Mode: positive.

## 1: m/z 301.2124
large (> 50 %): 100.1121 [C6H14N+] / 199.1443 [C10H19N2O2+ loss of C5H10O2] / 269.1862 [C14H25N2O3+ loss of CH4O]
medium (10–50 %): 83.0857 [C6H11+] / 100.0394 [C4H6NO2+] / 114.0915 [C6H12NO+ loss of C9H17NO3] / 115.0391 [C5H7O3+ loss of C10H22N2O] / 170.1541 [C10H20NO+ loss of C5H9NO3] / 182.1178 [C10H16NO2+ loss of C5H13NO2] / 200.1282 [C10H18NO3+ loss of C5H11NO] / 231.1707 [C11H23N2O3+ loss of C4H6O]
small (≤ 10 %): 86.0966 [C5H12N+] / 100.0759 [C5H10NO+] / 187.1807 [C10H23N2O+ loss of C5H6O3]
Annotation?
C15H29N2O4+; most likely C15H28N2O4 as [M+H]+. No structure assigned. Elutes at 5.3 min.

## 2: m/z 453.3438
large (> 50 %): 453.3439 [precursor]
medium (10–50 %): 100.1121 [C6H14N+] / 209.1649 [C12H21N2O+] / 210.1490 [C12H20NO2+] / 226.1915 [C12H24N3O+] / 435.3333 [C24H43N4O3+ loss of H2O]
small (≤ 10 %): 111.0441 [C6H7O2+] / 128.0707 [C6H10NO2+] / 139.0864 [C7H11N2O+] / 182.1540 [C11H20NO+] / 227.1753 [C12H23N2O2+] / 228.1597 [C12H22NO3+] / 326.2804 [C18H36N3O2+ loss of C6H9NO2] / 336.2283 [C18H30N3O3+ loss of C6H15NO]
Best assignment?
Composition C24H45N4O4+; not identified further. Class: Lactams. Elutes at 5.3 min.

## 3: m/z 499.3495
large (> 50 %): 210.1489 [C12H20NO2+] / 499.3491 [precursor]
medium (10–50 %): 96.0808 [C6H10N+] / 100.1120 [C6H14N+] / 114.0914 [C6H12NO+] / 129.0910 [C7H13O2+] / 182.1540 [C11H20NO+] / 206.1176 [C12H16NO2+] / 224.1282 [C12H18NO3+] / 244.2020 [C12H26N3O2+] / 256.1544 [C13H22NO4+] / 337.2122 [C18H29N2O4+ loss of C7H18N2O2] / 372.2857 [C19H38N3O4+ loss of C6H9NO2] / 482.3225 [C25H44N3O6+ loss of NH3]
Annotation?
C25H47N4O6+; most likely C25H46N4O6 as [M+H]+. No structure assigned. Class: Fatty Acyls. Elutes at 5.3 min.

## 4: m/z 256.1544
large (> 50 %): 79.0544 [C6H7+ loss of C7H15NO4] / 224.1283 [C12H18NO3+ loss of CH4O] / 256.1544 [precursor]
medium (10–50 %): 96.0808 [C6H10N+ loss of C7H12O4] / 97.0648 [C6H9O+ loss of C7H13NO3] / 111.0441 [C6H7O2+ loss of C7H15NO2] / 114.0914 [C6H12NO+ loss of C7H10O3] / 115.0754 [C6H11O2+ loss of C7H11NO2] / 128.0706 [C6H10NO2+ loss of C7H12O2] / 143.0703 [C7H11O3+ loss of C6H11NO] / 161.0811 [C7H13O4+ loss of C6H9N] / 196.1334 [C11H18NO2+ loss of C2H4O2]
small (≤ 10 %): 129.0546 [C6H9O3+ loss of C7H13NO] / 206.1176 [C12H16NO2+ loss of CH6O2]
Which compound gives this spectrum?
Composition C13H22NO4+; not identified further. Elutes at 5.3 min.

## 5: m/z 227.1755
large (> 50 %): 100.1121 [C6H14N+ loss of C6H9NO2]
medium (10–50 %): 209.1649 [C12H21N2O+ loss of H2O] / 227.1755 [precursor]
small (≤ 10 %): 83.0856 [C6H11+ loss of C6H12N2O2]
Annotation?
Composition C12H23N2O2+; not identified further. Elutes at 5.3 min.

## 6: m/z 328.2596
large (> 50 %): 114.0913 [C6H12NO+] / 170.1539 [C10H20NO+ loss of C7H14N2O2] / 198.1488 [C11H20NO2+ loss of C6H14N2O]
medium (10–50 %): 241.1546 [C12H21N2O3+ loss of C5H13N] / 328.2596 [precursor]
small (≤ 10 %): 88.1121 [C5H14N+] / 96.0807 [C6H10N+] / 128.0706 [C6H10NO2+] / 131.1179 [C6H15N2O+ loss of C11H19NO2] / 206.1175 / 224.1281
What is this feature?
C17H34N3O3+; most likely C17H33N3O3 as [M+H]+. No structure assigned. Elutes at 5.4 min.

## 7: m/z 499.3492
large (> 50 %): 210.1490 [C12H20NO2+] / 499.3490 [precursor]
medium (10–50 %): 96.0808 [C6H10N+] / 100.1121 [C6H14N+] / 114.0914 [C6H12NO+] / 129.0910 [C7H13O2+] / 182.1541 [C11H20NO+] / 206.1176 [C12H16NO2+] / 224.1283 [C12H18NO3+] / 244.2021 [C12H26N3O2+] / 256.1545 [C13H22NO4+] / 337.2124 [C18H29N2O4+ loss of C7H18N2O2] / 372.2859 [C19H38N3O4+ loss of C6H9NO2] / 482.3228 [C25H44N3O6+ loss of NH3]
What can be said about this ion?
C25H47N4O6+; most likely C25H46N4O6 as [M+H]+. No structure assigned. Class: Fatty Acyls. Elutes at 5.4 min.

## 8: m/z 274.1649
large (> 50 %): 100.0757 [C5H10NO+ loss of C8H14O4]
medium (10–50 %): 111.0440 [C6H7O2+ loss of C7H17NO3] / 115.0753 [C6H11O2+ loss of C7H13NO3] / 164.1070 [C10H14NO+ loss of C3H10O4] / 192.1019 [C11H14NO2+ loss of C2H10O3] / 210.1124 [C11H16NO3+ loss of C2H8O2] / 242.1387 [C12H20NO4+ loss of CH4O]
small (≤ 10 %): 132.1019 [C6H14NO2+ loss of C7H10O3] / 214.1437 [C11H20NO3+ loss of C2H4O2] / 274.1639 [precursor]
Annotation?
C13H24NO5+; most likely C13H23NO5 as [M+H]+. No structure assigned. Class: Fatty Acyls. Elutes at 5.4 min.

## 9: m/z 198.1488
large (> 50 %): 170.1540 [C10H20NO+ loss of CO]
medium (10–50 %): 88.1121 [C5H14N+ loss of C6H6O2] / 198.1487 [precursor]
small (≤ 10 %): 85.0649 [C5H9O+ loss of C6H11NO] / 152.1434 [C10H18N+ loss of CH2O2]
Identity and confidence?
Composition C11H20NO2+; not identified further. Elutes at 5.5 min.

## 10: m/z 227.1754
large (> 50 %): 100.1120 [C6H14N+ loss of C6H9NO2] / 170.1539 [C10H20NO+ loss of C2H3NO] / 198.1488 [C11H20NO2+ loss of CH3N]
medium (10–50 %): 209.1649 [C12H21N2O+ loss of H2O] / 227.1754 [precursor]
small (≤ 10 %): 83.0856 [C6H11+ loss of C6H12N2O2] / 85.0649 [C5H9O+ loss of C7H14N2O] / 88.1121 [C5H14N+ loss of C7H9NO2]
What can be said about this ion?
Composition C12H23N2O2+; not identified further. Possibly formed in the source. Elutes at 5.5 min.

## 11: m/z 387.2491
large (> 50 %): 114.0914 [C6H12NO+]
medium (10–50 %): 96.0808 [C6H10N+] / 129.0910 [C7H13O2+] / 206.1176 [C12H16NO2+ loss of C7H19NO4] / 224.1282 [C12H18NO3+ loss of C7H17NO3] / 256.1544 [C13H22NO4+ loss of C6H13NO2] / 387.2491 [precursor]
small (≤ 10 %): 228.1595 [C12H22NO3+ loss of C7H13NO3] / 242.1387 [C12H20NO4+ loss of C7H15NO2]
Best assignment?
C19H35N2O6+; most likely C19H34N2O6 as [M+H]+. No structure assigned. Elutes at 5.5 min.

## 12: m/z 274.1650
large (> 50 %): 100.0757 [C5H10NO+ loss of C8H14O4]
medium (10–50 %): 111.0441 [C6H7O2+ loss of C7H17NO3] / 115.0754 [C6H11O2+ loss of C7H13NO3] / 192.1020 [C11H14NO2+ loss of C2H10O3] / 210.1126 [C11H16NO3+ loss of C2H8O2] / 242.1387 [C12H20NO4+ loss of CH4O] / 274.1633 [precursor]
small (≤ 10 %): 132.1020 [C6H14NO2+ loss of C7H10O3] / 164.1071 [C10H14NO+ loss of C3H10O4] / 214.1438 [C11H20NO3+ loss of C2H4O2]
What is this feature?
C13H24NO5+; most likely C13H23NO5 as [M+H]+. No structure assigned. Class: Fatty Acyls. Elutes at 5.5 min.

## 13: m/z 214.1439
large (> 50 %): 101.0598 [C5H9O2+ loss of C6H11NO] / 168.1384 [C10H18NO+ loss of CH2O2] / 214.1438 [precursor]
medium (10–50 %): 83.0493 [C5H7O+ loss of C6H13NO2] / 88.1122 [C5H14N+ loss of C6H6O3] / 196.1335 [C11H18NO2+ loss of H2O]
small (≤ 10 %): 114.0914 [C6H12NO+ loss of C5H8O2] / 132.1019 [C6H14NO2+ loss of C5H6O] / 172.1332 [C9H18NO2+ loss of C2H2O]
What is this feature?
Composition C11H20NO3+; not identified further. Elutes at 5.6 min.

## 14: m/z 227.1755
large (> 50 %): 100.1121 [C6H14N+ loss of C6H9NO2]
medium (10–50 %): 121.1012 [C9H13+ loss of C3H10N2O2] / 181.1223 [C11H17O2+ loss of CH6N2] / 209.1650 [C12H21N2O+ loss of H2O] / 227.1755 [precursor]
small (≤ 10 %): 83.0857 [C6H11+ loss of C6H12N2O2]
What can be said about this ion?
Composition C12H23N2O2+; not identified further. Possibly formed in the source. Elutes at 5.6 min.

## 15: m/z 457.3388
large (> 50 %): 198.1491 [C11H20NO2+] / 226.1442 [C12H20NO3+] / 440.3123 [C23H42N3O5+ loss of NH3] / 457.3404 [precursor]
medium (10–50 %): 100.1122 [C6H14N+] / 170.1541 [C10H20NO+] / 196.1334 [C11H18NO2+] / 208.1334 [C12H18NO2+] / 210.1495 [C12H20NO2+] / 214.1445 [C11H20NO3+] / 243.1705 [C12H23N2O3+] / 330.2757 [C17H36N3O3+ loss of C6H9NO2] / 353.2079 / 439.3292 [C23H43N4O4+ loss of H2O]
Annotation?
Composition C23H45N4O5+; not identified further. Elutes at 5.6 min.

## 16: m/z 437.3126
large (> 50 %): 210.1489 [C12H20NO2+] / 354.2389 [C18H32N3O4+ loss of C5H9N]
medium (10–50 %): 100.1121 [C6H14N+] / 128.0706 [C6H10NO2+] / 182.1540 [C11H20NO+] / 227.1755 [C12H23N2O2+] / 337.2123 [C18H29N2O4+ loss of C5H12N2]
small (≤ 10 %): 84.0809 [C5H10N+] / 111.0440 [C6H7O2+] / 140.0706 [C7H10NO2+] / 209.1650 [C12H21N2O+] / 228.1596 [C12H22NO3+] / 336.2283 [C18H30N3O3+ loss of C5H11NO] / 420.2858 [C23H38N3O4+ loss of NH3]
What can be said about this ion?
Composition C23H41N4O4+; not identified further. Elutes at 5.6 min.

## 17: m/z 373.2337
large (> 50 %): 182.1177 [C10H16NO2+ loss of C8H17NO4] / 341.2073 [C17H29N2O5+ loss of CH4O]
medium (10–50 %): 86.0602 [C4H8NO+] / 100.0393 [C4H6NO2+] / 100.1121 [C6H14N+] / 114.0914 [C6H12NO+] / 178.0863 [C10H12NO2+ loss of C8H21NO4] / 210.1490 [C12H20NO2+ loss of C6H13NO4] / 214.1438 [C11H20NO3+ loss of C7H13NO3] / 224.1283 [C12H18NO3+ loss of C6H15NO3] / 228.1234 [C11H18NO4+ loss of C7H15NO2] / 256.1545 [C13H22NO4+ loss of C5H11NO2] / 309.1810 [C16H25N2O4+ loss of C2H8O2] / 373.2335 [precursor]
Annotation?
C18H33N2O6+; most likely C18H32N2O6 as [M+H]+. No structure assigned. Class: Fatty Acyls. Elutes at 5.6 min.

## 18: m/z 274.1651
large (> 50 %): 96.0808 [C6H10N+ loss of C7H14O5] / 101.0597 [C5H9O2+ loss of C8H15NO3] / 114.0550 [C5H8NO2+ loss of C8H16O3] / 114.0914 [C6H12NO+ loss of C7H12O4] / 210.1125 [C11H16NO3+ loss of C2H8O2] / 228.1232 [C11H18NO4+ loss of C2H6O] / 242.1387 [C12H20NO4+ loss of CH4O]
medium (10–50 %): 97.0648 [C6H9O+ loss of C7H15NO4] / 129.0546 [C6H9O3+ loss of C7H15NO2] / 129.0910 [C7H13O2+ loss of C6H11NO3] / 182.1176 [C10H16NO2+ loss of C3H8O3] / 192.1019 [C11H14NO2+ loss of C2H10O3] / 214.1438 [C11H20NO3+ loss of C2H4O2] / 274.1643 [precursor]
Which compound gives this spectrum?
Composition C13H24NO5+; not identified further. Class: Fatty Acyls. Elutes at 5.6 min.

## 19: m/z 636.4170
large (> 50 %): 89.0599 [C4H9O2+] / 133.0861 [C6H13O3+]
medium (10–50 %): 81.0701 [C6H9+] / 87.0442 [C4H7O2+] / 99.0806 [C6H11O+] / 143.1068 [C8H15O2+] / 177.1123 [C8H17O4+]
small (≤ 10 %): 113.0962 [C7H13O+] / 131.0704 [C6H11O3+] / 187.1331 [C10H19O3+] / 195.1230 [C8H19O5+] / 231.1592 [C12H23O4+] / 239.1491 [C10H23O6+] / 619.3916 [C28H59O14+ loss of NH3]
Identity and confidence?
C28H62NO14+; most likely C28H58O14 as [M+NH4]+. No structure assigned. Elutes at 5.6 min.

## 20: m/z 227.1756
large (> 50 %): 100.1121 [C6H14N+ loss of C6H9NO2]
medium (10–50 %): 209.1651 [C12H21N2O+ loss of H2O] / 227.1755 [precursor]
small (≤ 10 %): 83.0857 [C6H11+ loss of C6H12N2O2] / 181.1223 [C11H17O2+ loss of CH6N2]
What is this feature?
Composition C12H23N2O2+; not identified further. Elutes at 5.7 min.

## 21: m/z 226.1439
large (> 50 %): 84.0810 [C5H10N+ loss of C7H10O3]
medium (10–50 %): 194.1178 [C11H16NO2+ loss of CH4O]
small (≤ 10 %): 111.0441 [C6H7O2+ loss of C6H13NO] / 115.0755 [C6H11O2+ loss of C6H9NO] / 152.1069 [C9H14NO+ loss of C3H6O2] / 166.1225 [C10H16NO+ loss of C2H4O2] / 198.1489 [C11H20NO2+ loss of CO] / 208.1329 [C12H18NO2+ loss of H2O] / 226.1442 [precursor]
Identity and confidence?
Composition C12H20NO3+; not identified further. Elutes at 5.7 min.

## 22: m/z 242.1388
large (> 50 %): 84.0810 [C5H10N+ loss of C7H10O4]
medium (10–50 %): 86.0602 [C4H8NO+ loss of C8H12O3] / 96.0809 [C6H10N+ loss of C6H10O4] / 97.0649 [C6H9O+ loss of C6H11NO3] / 114.0551 [C5H8NO2+ loss of C7H12O2] / 114.0915 [C6H12NO+ loss of C6H8O3] / 129.0911 [C7H13O2+ loss of C5H7NO2] / 179.1068 [C11H15O2+ loss of CH5NO2] / 182.1176 [C10H16NO2+ loss of C2H4O2] / 207.1018 [C12H15O3+ loss of H2O + NH3] / 210.1126 [C11H16NO3+ loss of CH4O] / 214.1440 [C11H20NO3+ loss of CO] / 228.1234 [C11H18NO4+ loss of CH2] / 242.1384 [precursor]
Identity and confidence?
Composition C12H20NO4+; not identified further. Elutes at 5.7 min.

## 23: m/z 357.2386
large (> 50 %): 114.0914 [C6H12NO+] / 224.1283 [C12H18NO3+ loss of C6H15NO2] / 256.1545 [C13H22NO4+ loss of C5H11NO] / 273.1811 [C13H25N2O4+ loss of C5H8O]
medium (10–50 %): 85.0649 [C5H9O+] / 96.0808 [C6H10N+] / 128.0707 [C6H10NO2+] / 129.0910 [C7H13O2+] / 206.1177 / 228.1596 [C12H22NO3+ loss of C6H11NO2] / 308.1858 [C17H26NO4+ loss of CH7NO]
small (≤ 10 %): 98.0965 [C6H12N+] / 146.1176 [C7H16NO2+] / 181.1223 [C11H17O2+ loss of C7H16N2O3]
Annotation?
Composition C18H33N2O5+; not identified further. Elutes at 5.7 min.

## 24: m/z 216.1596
large (> 50 %): 170.1539 [C10H20NO+ loss of CH2O2] / 198.1487 [C11H20NO2+ loss of H2O]
medium (10–50 %): 88.1121 [C5H14N+ loss of C6H8O3] / 114.0913 [C6H12NO+ loss of C5H10O2]
small (≤ 10 %): 85.0649 [C5H9O+ loss of C6H13NO2]
Which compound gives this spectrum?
C11H22NO3+; most likely C11H21NO3 as [M+H]+. No structure assigned. Class: Fatty Acyls. Elutes at 5.7 min.
Candidates for C11H21NO3 [M+H]+, with the chance of each: 6-oxo-6-(pentylamino)hexanoic acid, CCCCCNC(=O)CCCCC(=O)O, p=0.39; 6-(3-methylbutylamino)-6-oxohexanoic acid, CC(C)CCNC(=O)CCCCC(=O)O, p=0.19; 6-(2-methylbutylamino)-6-oxohexanoic acid, CCC(C)CNC(=O)CCCCC(=O)O, p=0.09; something else, p=0.33

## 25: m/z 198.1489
large (> 50 %): 170.1540 [C10H20NO+ loss of CO]
medium (10–50 %): 88.1122 [C5H14N+ loss of C6H6O2] / 198.1489 [precursor]
small (≤ 10 %): 85.0649 [C5H9O+ loss of C6H11NO] / 152.1435 [C10H18N+ loss of CH2O2]
Identity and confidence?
Composition C11H20NO2+; not identified further. Elutes at 5.7 min.

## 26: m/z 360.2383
large (> 50 %): 98.0965 [C6H12N+] / 226.1439 [C12H20NO3+ loss of C6H14O3]
medium (10–50 %): 81.0701 [C6H9+] / 84.0809 [C5H10N+] / 99.0805 [C6H11O+] / 198.1489 [C11H20NO2+ loss of C7H14O4] / 205.1224 / 210.1490 [C12H20NO2+ loss of C6H14O4] / 228.1596 [C12H22NO3+ loss of C6H12O3] / 233.1174 / 246.1702 [C12H24NO4+ loss of C6H10O2] / 307.1909 [C18H27O4+ loss of 2 H2O + NH3] / 325.2017 [C18H29O5+ loss of H2O + NH3] / 342.2279 [C18H32NO5+ loss of H2O]
Annotation?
C18H34NO6+; most likely C18H33NO6 as [M+H]+. No structure assigned. Elutes at 5.8 min.

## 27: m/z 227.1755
large (> 50 %): 100.1121 [C6H14N+ loss of C6H9NO2]
medium (10–50 %): 209.1653 [C12H21N2O+ loss of H2O] / 227.1756 [precursor]
small (≤ 10 %): 83.0857 [C6H11+ loss of C6H12N2O2] / 181.1223 [C11H17O2+ loss of CH6N2]
Which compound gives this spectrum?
Composition C12H23N2O2+; not identified further. Elutes at 5.8 min.

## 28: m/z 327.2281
large (> 50 %): 170.1540 [C10H20NO+ loss of C7H11NO3] / 198.1489 [C11H20NO2+ loss of C6H11NO2]
medium (10–50 %): 88.1122 [C5H14N+] / 112.0757 [C6H10NO+] / 222.1126 / 240.1232 [C12H18NO4+ loss of C5H13N] / 327.2285 [precursor]
small (≤ 10 %): 85.0649 [C5H9O+] / 95.0492 [C6H7O+] / 111.0441 [C6H7O2+] / 128.0707 [C6H10NO2+ loss of C11H21NO2] / 140.0706 [C7H10NO2+ loss of C10H21NO2] / 194.1176 [C11H16NO2+ loss of C6H15NO2] / 212.1283 [C11H18NO3+ loss of C6H13NO]
Best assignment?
Composition C17H31N2O4+; not identified further. Elutes at 5.8 min.

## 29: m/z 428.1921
large (> 50 %): 114.0915 / 347.1492 [C19H23O6+ loss of CH7NO3] / 375.1437 [C20H23O7+ loss of 2 H2O + NH3] / 393.1544 [C20H25O8+ loss of H2O + NH3]
medium (10–50 %): 210.1493 [C12H20NO2+] / 301.1438 [C18H21O4+ loss of C2H9NO5] / 315.1227 [C18H19O5+ loss of C2H11NO4] / 329.1385 [C19H21O5+ loss of CH9NO4] / 329.1752 / 333.1333 [C18H21O6+ loss of C2H9NO3] / 365.1599 [C19H25O7+ loss of CH5NO2] / 375.1815 / 393.1932 / 411.1637
Annotation?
Composition C20H30NO9+; not identified further. Elutes at 5.8 min.

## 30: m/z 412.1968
large (> 50 %): 331.1543 [C19H23O5+ loss of CH7NO3] / 359.1490 [C20H23O6+ loss of 2 H2O + NH3] / 377.1599 [C20H25O7+ loss of H2O + NH3] / 395.1704 [C20H27O8+ loss of NH3]
medium (10–50 %): 114.0914 / 210.1492 [C12H20NO2+] / 271.1331 [C17H19O3+ loss of C3H11NO5] / 285.1488 [C18H21O3+ loss of C2H9NO5] / 299.1281 [C18H19O4+ loss of C2H11NO4] / 303.1594 [C18H23O4+ loss of C2H7NO4] / 313.1438 [C19H21O4+ loss of CH9NO4] / 317.1387 [C18H21O5+ loss of C2H9NO3] / 341.1384 [C20H21O5+ loss of H9NO3] / 349.1651 [C19H25O6+ loss of CH5NO2]
Annotation?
Composition C20H30NO8+; not identified further. Elutes at 5.8 min.

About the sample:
Source given for the study: environmental samples
MS platform: Q Exactive
Study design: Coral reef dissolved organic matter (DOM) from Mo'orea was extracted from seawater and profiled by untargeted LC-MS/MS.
Method: Q Exactive LC-MS/MS, PPL extract
Material: seawater DOM (PPL extract)
Setting: coral reef, Mo'orea
Data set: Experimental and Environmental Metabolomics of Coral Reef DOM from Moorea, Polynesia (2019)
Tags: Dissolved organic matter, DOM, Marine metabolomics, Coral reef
